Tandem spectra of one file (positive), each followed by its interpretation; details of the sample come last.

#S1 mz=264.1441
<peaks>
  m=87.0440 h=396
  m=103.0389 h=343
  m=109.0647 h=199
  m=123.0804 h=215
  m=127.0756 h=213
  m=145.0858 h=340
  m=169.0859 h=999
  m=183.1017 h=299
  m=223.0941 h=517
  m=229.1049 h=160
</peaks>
Ion C11H22NO6+, likely [M+NH4]+ of C11H18O6; structure open. Retention 1.0 min.
Peaks:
  183.1017 C10H15O3+ (CH7NO3 lost)
  169.0859 C9H13O3+ (C2H9NO3 lost)
  145.0858 C7H13O3+
  127.0756 C7H11O2+
  123.0804 C8H11O+
  109.0647 C7H9O+
  103.0389 C4H7O3+
  87.0440 C4H7O2+

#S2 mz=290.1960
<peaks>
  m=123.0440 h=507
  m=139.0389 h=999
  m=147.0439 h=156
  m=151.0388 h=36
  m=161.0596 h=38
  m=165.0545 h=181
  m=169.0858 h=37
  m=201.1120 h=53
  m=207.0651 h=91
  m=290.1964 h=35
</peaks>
Ion formula C14H28NO5+; adduct and structure open. This ion alone may not settle the call. Retention 1.6 min.
Peaks:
  290.1964 C14H28NO5+ precursor
  201.1120 C10H17O4+ (C4H11NO lost)
  147.0439 C9H7O2+
  139.0389 C7H7O3+
  123.0440 C7H7O2+

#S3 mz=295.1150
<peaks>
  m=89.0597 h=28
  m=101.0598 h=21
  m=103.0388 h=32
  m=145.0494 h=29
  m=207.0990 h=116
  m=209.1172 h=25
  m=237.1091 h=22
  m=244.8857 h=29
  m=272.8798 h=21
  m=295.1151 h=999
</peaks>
Ion C13H20NaO6+, likely [M+Na]+ of C13H20O6; structure open. Retention 2.2 min.
Peaks:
  295.1151 C13H20NaO6+ precursor
  237.1091 C11H18NaO4+ (C2H2O2 lost)
  209.1172 C12H17O3+ (CH3NaO3 lost)
  207.0990 C10H16NaO3+ (C3H4O3 lost)
  145.0494 C6H9O4+
  103.0388 C4H7O3+
  101.0598 C5H9O2+
  89.0597 C4H9O2+

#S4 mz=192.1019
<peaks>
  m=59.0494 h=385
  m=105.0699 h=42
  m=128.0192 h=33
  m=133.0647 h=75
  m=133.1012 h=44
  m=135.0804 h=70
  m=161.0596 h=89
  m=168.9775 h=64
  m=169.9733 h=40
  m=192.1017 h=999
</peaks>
Ion formula C11H14NO2+; adduct and structure open. Retention 2.2 min.
Peaks:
  192.1017 C11H14NO2+ precursor
  161.0596 C10H9O2+ (CH5N lost)
  135.0804 C9H11O+ (C2H3NO lost)
  133.1012 C10H13+ (CHNO2 lost)
  133.0647 C9H9O+ (C2H5NO lost)
  105.0699 C8H9+ (C3H5NO2 lost)
  59.0494 C3H7O+

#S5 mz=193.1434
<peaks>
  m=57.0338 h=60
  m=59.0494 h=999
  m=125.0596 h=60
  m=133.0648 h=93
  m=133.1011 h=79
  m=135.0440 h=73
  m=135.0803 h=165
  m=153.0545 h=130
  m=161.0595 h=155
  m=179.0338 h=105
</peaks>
Ion C9H21O4+, likely [M+H]+ of C9H20O4; structure open. Class: Organooxygen compounds. Retention 2.2 min.
Possible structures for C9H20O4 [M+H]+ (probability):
  2-[2-(2-hydroxypropoxy)propoxy]propan-1-ol, CC(O)COC(C)COC(C)CO 0.11
  none of these 0.89
Peaks:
  59.0494 C3H7O+
  57.0338 C3H5O+

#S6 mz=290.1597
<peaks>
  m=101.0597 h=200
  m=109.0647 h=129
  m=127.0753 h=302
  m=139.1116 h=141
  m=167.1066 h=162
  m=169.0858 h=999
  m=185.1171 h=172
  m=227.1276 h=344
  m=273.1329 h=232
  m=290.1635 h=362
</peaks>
Ion formula C13H24NO6+; adduct and structure open. Retention 2.6 min.
Peaks:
  273.1329 C13H21O6+ (NH3 lost)
  227.1276 C12H19O4+ (CH5NO2 lost)
  185.1171 C10H17O3+
  169.0858 C9H13O3+
  167.1066 C10H15O2+
  139.1116 C9H15O+
  127.0753 C7H11O2+
  109.0647 C7H9O+
  101.0597 C5H9O2+

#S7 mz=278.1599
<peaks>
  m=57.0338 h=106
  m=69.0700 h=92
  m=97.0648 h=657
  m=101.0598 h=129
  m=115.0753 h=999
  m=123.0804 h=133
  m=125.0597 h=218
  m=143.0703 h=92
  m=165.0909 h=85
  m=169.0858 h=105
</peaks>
Ion formula C12H24NO6+; adduct and structure open. Retention 2.6 min.
Peaks:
  169.0858 C9H13O3+
  165.0909 C10H13O2+
  143.0703 C7H11O3+
  125.0597 C7H9O2+
  123.0804 C8H11O+
  115.0753 C6H11O2+
  101.0598 C5H9O2+
  97.0648 C6H9O+
  69.0700 C5H9+
  57.0338 C3H5O+

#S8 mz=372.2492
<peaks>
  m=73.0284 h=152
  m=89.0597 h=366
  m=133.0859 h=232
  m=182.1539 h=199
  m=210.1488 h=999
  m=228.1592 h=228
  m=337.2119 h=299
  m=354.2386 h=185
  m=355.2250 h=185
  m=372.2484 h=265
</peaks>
Ion C18H34N3O5+, likely [M+H]+ of C18H33N3O5; structure open. Class: Fatty Acyls. Retention 2.8 min.
Possible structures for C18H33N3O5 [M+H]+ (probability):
  NC(=O)CCCCC(=O)NCCCCCCNC(=O)CCCCC(=O)O (in silico) 0.12
  none of these 0.88
Peaks:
  372.2484 C18H34N3O5+ precursor
  354.2386 C18H32N3O4+ (H2O lost)
  337.2119 C18H29N2O4+ (H2O + NH3 lost)
  228.1592 C12H22NO3+
  210.1488 C12H20NO2+
  182.1539 C11H20NO+
  73.0284 C3H5O2+

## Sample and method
Source given for the study: built environment
MS platform: Q Exactive
Preparation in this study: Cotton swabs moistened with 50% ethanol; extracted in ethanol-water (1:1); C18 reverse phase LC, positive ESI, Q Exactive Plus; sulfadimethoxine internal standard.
Material: cloth surface swab
Surface location: floor_office
Method: C18 positive ESI Q Exactive Plus
Setting: research building
Extract: 50% ethanol
Data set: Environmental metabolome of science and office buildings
